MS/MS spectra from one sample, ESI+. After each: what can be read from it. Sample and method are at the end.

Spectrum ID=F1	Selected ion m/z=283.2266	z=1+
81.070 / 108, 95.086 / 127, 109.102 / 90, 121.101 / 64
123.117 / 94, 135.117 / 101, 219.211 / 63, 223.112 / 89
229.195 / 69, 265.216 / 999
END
Peaks explained: 265.216 C17H29O2+, 135.117 C10H15+, 123.117 C9H15+, 109.102 C8H13+, 95.086 C7H11+, 81.070 C6H9+. The ion is C17H31O3+. Estimated probability 0.99. RT 608 s.

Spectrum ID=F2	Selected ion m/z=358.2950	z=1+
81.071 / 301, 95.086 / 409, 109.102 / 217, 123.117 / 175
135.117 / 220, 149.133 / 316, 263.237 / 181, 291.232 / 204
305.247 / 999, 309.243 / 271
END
The ion is C20H40NO4+. Estimated probability 1.00. RT 631 s.

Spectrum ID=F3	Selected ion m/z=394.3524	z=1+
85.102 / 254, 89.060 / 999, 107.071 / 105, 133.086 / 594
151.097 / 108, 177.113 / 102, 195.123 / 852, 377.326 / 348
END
Peaks explained: 377.326 C21H45O5+, 195.123 C8H19O5+. Likely formula C21H44O5 ([M+NH4]+, ion C21H48NO5+). Estimated probability 0.96. RT 659 s.
Possible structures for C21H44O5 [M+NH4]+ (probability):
  2-[2-[2-(2-tridecoxyethoxy)ethoxy]ethoxy]ethanol, CCCCCCCCCCCCCOCCOCCOCCOCCO, p=13%
  2-[2-[2-(2-tridecan-7-yloxyethoxy)ethoxy]ethoxy]ethanol, CCCCCCC(CCCCCC)OCCOCCOCCOCCO, p=6%
  CCCCCCCCCCCC(C)OCCOCCOCCOCCO (in silico), p=4%
  none of these, p=77%

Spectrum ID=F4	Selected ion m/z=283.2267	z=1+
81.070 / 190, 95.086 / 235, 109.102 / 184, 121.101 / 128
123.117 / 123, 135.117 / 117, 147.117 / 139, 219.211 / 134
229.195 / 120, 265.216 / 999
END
Main product ions: 265.216 C17H29O2+, 95.086 C7H11+. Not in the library, but it fragments like FA 18:2;O offset by -14.0157 = -CH2. Ion C17H31O3+, neutral C17H30O3. Suggests one CH2 fewer (demethylated form or lower homolog). The scaffold is a hypothesis. RT 613 s.

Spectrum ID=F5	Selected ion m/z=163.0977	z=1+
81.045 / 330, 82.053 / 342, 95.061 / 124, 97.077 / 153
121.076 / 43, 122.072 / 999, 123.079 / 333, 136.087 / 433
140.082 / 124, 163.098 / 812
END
The ion is C8H11N4+. Estimated probability 1.00. RT 668 s.

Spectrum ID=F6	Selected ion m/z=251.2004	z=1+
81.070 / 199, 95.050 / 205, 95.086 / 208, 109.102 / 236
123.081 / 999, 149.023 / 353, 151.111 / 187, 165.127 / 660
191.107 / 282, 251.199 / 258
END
Assigned ions: 165.127 C11H17O+, 123.081 C8H11O+, 109.102 C8H13+, 95.086 C7H11+, 95.050 C6H7O+, 81.070 C6H9+. The ion is C16H27O2+. Estimated probability 1.00. RT 610 s.

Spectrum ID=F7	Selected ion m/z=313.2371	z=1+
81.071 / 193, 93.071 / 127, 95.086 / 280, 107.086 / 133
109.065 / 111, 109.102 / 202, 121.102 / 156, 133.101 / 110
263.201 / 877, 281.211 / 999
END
Peaks explained: 281.211 C17H29O3+, 263.201 C17H27O2+, 109.102 C8H13+, 95.086 C7H11+. Likely formula C18H32O4 ([M+H]+, ion C18H33O4+). Estimated probability 0.80. RT 624 s.

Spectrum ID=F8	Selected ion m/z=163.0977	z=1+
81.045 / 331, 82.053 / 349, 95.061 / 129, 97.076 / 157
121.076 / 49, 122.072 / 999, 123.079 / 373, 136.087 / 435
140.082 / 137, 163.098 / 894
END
The ion is C8H11N4+. Estimated probability 1.00. RT 660 s.

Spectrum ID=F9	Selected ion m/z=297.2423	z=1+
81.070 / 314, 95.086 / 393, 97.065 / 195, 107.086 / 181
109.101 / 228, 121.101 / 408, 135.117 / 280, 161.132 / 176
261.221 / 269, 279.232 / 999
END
The ion is C18H33O3+. Estimated probability 1.00. RT 630 s.

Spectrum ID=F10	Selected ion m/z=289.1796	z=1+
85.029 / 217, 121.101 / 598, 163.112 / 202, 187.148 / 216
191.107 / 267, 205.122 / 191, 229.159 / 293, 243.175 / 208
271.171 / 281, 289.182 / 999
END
Fragments: 229.159 C16H21O+, 121.101 C9H13+. The ion is C18H25O3+. Estimated probability 1.00. RT 610 s.

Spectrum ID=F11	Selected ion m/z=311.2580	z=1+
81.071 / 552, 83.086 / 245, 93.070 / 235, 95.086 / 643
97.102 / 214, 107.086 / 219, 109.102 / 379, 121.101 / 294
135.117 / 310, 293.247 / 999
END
Fragments: 293.247 C19H33O2+, 95.086 C7H11+, 81.071 C6H9+. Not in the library, but it fragments like FA 20:2 offset by +1.9793 = +O -CH2. Formula C19H34O3, [M+H]+. Treat the relationship as a lead only. RT 636 s.

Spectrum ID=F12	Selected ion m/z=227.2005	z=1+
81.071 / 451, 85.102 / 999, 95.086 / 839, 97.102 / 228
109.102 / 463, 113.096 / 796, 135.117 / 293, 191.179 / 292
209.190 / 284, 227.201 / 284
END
Assigned ions: 191.179 C14H23+, 113.096 C7H13O+, 109.102 C8H13+, 95.086 C7H11+, 85.102 C6H13+, 81.071 C6H9+. The ion is C14H27O2+. Estimated probability 1.00. RT 608 s.

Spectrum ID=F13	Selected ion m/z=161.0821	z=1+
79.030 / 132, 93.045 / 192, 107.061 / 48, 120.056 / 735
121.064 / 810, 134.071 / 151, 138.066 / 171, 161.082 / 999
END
Peaks explained: 134.071 C7H8N3+, 120.056 C6H6N3+, 107.061 C6H7N2+, 93.045 C5H5N2+, 79.030 C4H3N2+. The ion is C8H9N4+. Estimated probability 1.00. RT 671 s.

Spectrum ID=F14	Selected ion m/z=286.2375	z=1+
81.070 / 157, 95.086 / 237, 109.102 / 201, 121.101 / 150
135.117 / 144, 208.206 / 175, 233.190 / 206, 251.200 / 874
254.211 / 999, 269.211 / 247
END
The ion is C16H32NO3+. Estimated probability 1.00. RT 599 s.

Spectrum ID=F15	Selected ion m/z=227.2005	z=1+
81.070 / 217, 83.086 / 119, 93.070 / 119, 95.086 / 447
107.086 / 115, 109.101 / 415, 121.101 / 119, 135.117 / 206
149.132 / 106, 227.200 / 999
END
Likely formula C14H26O2 ([M+H]+, ion C14H27O2+). Estimated probability 0.90. RT 597 s.
Possible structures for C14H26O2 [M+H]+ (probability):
  14-hydroxytetradec-9-en-2-one, CC(=O)CCCCCCC=CCCCCO, p=14%
  none of these, p=86%

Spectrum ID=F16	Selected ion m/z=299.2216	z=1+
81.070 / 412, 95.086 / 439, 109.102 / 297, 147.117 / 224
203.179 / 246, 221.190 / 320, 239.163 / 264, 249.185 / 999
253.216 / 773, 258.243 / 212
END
Fragment formulas: 253.216 C16H29O2+, 249.185 C16H25O2+, 95.086 C7H11+, 81.070 C6H9+. Likely formula C17H30O4 ([M+H]+, ion C17H31O4+). Estimated probability 0.84. RT 621 s.

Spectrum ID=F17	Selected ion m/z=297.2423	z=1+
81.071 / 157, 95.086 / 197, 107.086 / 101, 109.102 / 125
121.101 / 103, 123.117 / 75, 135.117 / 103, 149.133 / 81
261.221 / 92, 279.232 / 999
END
Main product ions: 279.232 C18H31O2+, 95.086 C7H11+. The ion is C18H33O3+. Estimated probability 1.00. RT 623 s.

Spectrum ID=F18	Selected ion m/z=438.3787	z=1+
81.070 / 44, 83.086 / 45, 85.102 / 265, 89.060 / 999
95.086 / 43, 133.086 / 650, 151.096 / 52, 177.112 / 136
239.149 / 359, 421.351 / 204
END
Likely formula C23H48O6 ([M+NH4]+, ion C23H52NO6+). Estimated probability 0.97. RT 658 s.
Possible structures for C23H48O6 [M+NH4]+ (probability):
  2-[2-[2-[2-(2-tridecoxyethoxy)ethoxy]ethoxy]ethoxy]ethanol, CCCCCCCCCCCCCOCCOCCOCCOCCOCCO, p=30%
  none of these, p=70%

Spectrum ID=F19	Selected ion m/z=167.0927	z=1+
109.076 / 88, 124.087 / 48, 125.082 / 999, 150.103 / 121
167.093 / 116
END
Likely formula C7H10N4O ([M+H]+, ion C7H11N4O+). Estimated probability 0.93. RT 672 s.
Possible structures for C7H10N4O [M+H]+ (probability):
  CC(=O)Nc1nc(C)nc(C)n1 (in silico), p=6%
  CC(=O)Nc1nnc(C)c(C)n1 (in silico), p=5%
  N-[6-(methylamino)pyrimidin-4-yl]acetamide, CNc1cc(NC(C)=O)ncn1, p=4%
  none of these, p=85%

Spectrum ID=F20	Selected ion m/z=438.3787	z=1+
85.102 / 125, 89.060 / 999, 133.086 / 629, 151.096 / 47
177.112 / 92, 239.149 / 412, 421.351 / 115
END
Likely formula C23H48O6 ([M+NH4]+, ion C23H52NO6+). Estimated probability 0.97. RT 664 s.
Possible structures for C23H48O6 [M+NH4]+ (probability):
  2-[2-[2-[2-(2-tridecoxyethoxy)ethoxy]ethoxy]ethoxy]ethanol, CCCCCCCCCCCCCOCCOCCOCCOCCOCCO, p=30%
  none of these, p=70%

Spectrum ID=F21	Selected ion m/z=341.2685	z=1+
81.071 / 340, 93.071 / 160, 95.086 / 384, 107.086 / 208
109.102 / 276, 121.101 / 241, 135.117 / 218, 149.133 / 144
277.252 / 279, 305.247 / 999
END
The ion is C20H37O4+. Estimated probability 1.00. RT 632 s.

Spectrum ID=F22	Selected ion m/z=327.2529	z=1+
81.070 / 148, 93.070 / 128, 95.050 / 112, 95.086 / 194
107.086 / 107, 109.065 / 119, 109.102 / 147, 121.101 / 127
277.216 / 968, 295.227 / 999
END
Main product ions: 295.227 C18H31O3+, 277.216 C18H29O2+, 95.086 C7H11+. Likely formula C19H34O4 ([M+H]+, ion C19H35O4+). Estimated probability 0.97. RT 635 s.
Possible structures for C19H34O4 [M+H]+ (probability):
  methyl 9,12-dioxooctadecanoate, CCCCCCC(=O)CCC(=O)CCCCCCCC(=O)OC, p=22%
  methyl 8,11-dioxooctadecanoate, CCCCCCCC(=O)CCC(=O)CCCCCCC(=O)OC, p=3%
  none of these, p=75%

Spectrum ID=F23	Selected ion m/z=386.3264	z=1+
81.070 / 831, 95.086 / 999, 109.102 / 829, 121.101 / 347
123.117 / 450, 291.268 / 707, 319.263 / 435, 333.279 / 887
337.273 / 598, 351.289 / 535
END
Peaks explained: 333.279 C22H37O2+, 95.086 C7H11+. Likely formula C22H40O4 ([M+NH4]+, ion C22H44NO4+). Likely class: Fatty Acyls. Estimated probability 0.97. RT 650 s.

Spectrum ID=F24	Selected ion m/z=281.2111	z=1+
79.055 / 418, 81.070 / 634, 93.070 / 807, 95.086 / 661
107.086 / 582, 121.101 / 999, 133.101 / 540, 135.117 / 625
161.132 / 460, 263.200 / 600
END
Assigned ions: 121.101 C9H13+, 95.086 C7H11+, 93.070 C7H9+. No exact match. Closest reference: 1-methyl-4-(6-methylhept-5-en-2-yl)-2,3-dioxabicyclo[2.2.2]oct-5-ene, CC(C)=CCCC(C)C12C=CC(C)(CC1)OO2 ([M+H]+ 237.1849), shifted by +44.0262 (+C2H4O). Formula C17H28O3, [M+H]+. The formula is firmer than the structure. RT 600 s.

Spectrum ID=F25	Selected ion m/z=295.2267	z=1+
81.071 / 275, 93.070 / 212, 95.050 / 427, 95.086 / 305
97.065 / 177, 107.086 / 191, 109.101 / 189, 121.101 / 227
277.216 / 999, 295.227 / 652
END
The ion is C18H31O3+. Estimated probability 1.00. RT 594 s.

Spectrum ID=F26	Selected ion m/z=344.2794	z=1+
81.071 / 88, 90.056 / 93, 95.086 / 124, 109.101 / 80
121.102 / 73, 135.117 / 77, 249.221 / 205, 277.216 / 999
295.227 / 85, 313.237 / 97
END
Likely formula C19H34O4 ([M+NH4]+, ion C19H38NO4+). Estimated probability 0.97. RT 645 s.

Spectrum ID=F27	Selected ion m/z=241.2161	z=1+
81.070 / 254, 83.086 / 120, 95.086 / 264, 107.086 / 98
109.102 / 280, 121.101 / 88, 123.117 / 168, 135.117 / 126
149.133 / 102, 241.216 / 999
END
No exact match. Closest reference: FA 20:2 ([M+H]+ 309.2788), shifted by -68.0626 (-C5H8). Likely C15H28O2, observed as [M+H]+. The formula is firmer than the structure. RT 616 s.

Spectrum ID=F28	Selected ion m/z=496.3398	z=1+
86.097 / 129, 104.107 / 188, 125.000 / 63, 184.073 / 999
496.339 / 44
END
Main product ions: 184.073 C5H15NO4P+, 125.000 C2H6O4P+, 104.107 C5H14NO+, 86.097 C5H12N+. [M+H]+ of LPC 16:0, C24H50NO7P (rule-based lipid annotation). Branching and the place of the chain on the backbone are not determined. RT 609 s.

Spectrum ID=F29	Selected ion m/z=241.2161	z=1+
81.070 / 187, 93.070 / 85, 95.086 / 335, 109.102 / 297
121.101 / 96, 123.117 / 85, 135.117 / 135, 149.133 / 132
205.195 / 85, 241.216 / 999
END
Likely formula C15H28O2 ([M+H]+, ion C15H29O2+). Estimated probability 0.89. RT 622 s.

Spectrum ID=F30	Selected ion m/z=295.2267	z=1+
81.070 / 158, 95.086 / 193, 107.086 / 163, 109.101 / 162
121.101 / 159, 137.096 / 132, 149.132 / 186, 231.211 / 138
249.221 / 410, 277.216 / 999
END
Fragment formulas: 277.216 C18H29O2+, 249.221 C17H29O+. The ion is C18H31O3+. Estimated probability 1.00. RT 607 s.

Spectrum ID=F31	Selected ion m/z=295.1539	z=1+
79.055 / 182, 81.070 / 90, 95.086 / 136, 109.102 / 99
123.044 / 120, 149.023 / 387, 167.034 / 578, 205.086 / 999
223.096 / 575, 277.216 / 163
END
Likely formula C16H22O5 ([M+H]+, ion C16H23O5+). Likely class: Benzene and substituted derivatives. Estimated probability 0.99. RT 597 s.

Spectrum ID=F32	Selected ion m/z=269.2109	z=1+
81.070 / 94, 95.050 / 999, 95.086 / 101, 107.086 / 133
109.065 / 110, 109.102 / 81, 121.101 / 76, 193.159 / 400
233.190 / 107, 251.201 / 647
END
The ion is C16H29O3+. Estimated probability 0.98. RT 614 s.

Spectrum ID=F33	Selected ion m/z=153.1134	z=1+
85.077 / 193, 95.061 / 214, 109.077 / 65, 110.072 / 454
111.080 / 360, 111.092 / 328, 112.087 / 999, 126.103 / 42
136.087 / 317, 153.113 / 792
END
Fragment formulas: 112.087 C5H10N3+, 110.072 C5H8N3+. The ion is C7H13N4+. Estimated probability 1.00. RT 662 s.

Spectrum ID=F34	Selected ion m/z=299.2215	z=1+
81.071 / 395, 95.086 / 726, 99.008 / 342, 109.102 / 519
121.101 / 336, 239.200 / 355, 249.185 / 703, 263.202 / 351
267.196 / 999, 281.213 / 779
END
Likely formula C17H30O4 ([M+H]+, ion C17H31O4+). Estimated probability 0.91. RT 611 s.

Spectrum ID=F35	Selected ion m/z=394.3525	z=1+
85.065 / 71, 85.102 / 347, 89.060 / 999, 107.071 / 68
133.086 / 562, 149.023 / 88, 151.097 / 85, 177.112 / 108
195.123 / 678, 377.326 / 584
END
Likely formula C21H44O5 ([M+NH4]+, ion C21H48NO5+). Estimated probability 0.98. RT 653 s.
Possible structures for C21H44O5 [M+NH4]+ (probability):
  2-[2-[2-(2-tridecoxyethoxy)ethoxy]ethoxy]ethanol, CCCCCCCCCCCCCOCCOCCOCCOCCO, p=39%
  2-[2-[2-[2-(11-methyldodecoxy)ethoxy]ethoxy]ethoxy]ethanol, CC(C)CCCCCCCCCCOCCOCCOCCOCCO, p=11%
  CCCCCCCCCC(C)CCOCCOCCOCCOCCO (in silico), p=3%
  none of these, p=47%

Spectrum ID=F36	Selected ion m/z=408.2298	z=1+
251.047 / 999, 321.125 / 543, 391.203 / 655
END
Likely formula C22H31O4P ([M+NH4]+, ion C22H35NO4P+). Estimated probability 0.94. RT 624 s.

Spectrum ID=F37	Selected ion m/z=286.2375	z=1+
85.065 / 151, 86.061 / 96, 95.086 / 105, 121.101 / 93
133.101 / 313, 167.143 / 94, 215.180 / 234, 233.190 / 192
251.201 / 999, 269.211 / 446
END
The ion is C16H32NO3+. Estimated probability 1.00. RT 606 s.

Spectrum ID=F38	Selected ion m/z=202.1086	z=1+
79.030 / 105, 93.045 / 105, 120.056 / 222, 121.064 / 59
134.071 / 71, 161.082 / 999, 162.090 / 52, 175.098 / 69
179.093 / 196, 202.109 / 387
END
Peaks explained: 161.082 C8H9N4+, 120.056 C6H6N3+, 93.045 C5H5N2+. The ion is C10H12N5+. Estimated probability 0.99. RT 671 s.

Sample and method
Source given for the study: environmental samples
Instrument: Q Exactive
Preparation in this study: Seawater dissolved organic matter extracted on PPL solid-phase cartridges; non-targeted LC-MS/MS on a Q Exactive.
Extract: PPL solid-phase extraction
Material: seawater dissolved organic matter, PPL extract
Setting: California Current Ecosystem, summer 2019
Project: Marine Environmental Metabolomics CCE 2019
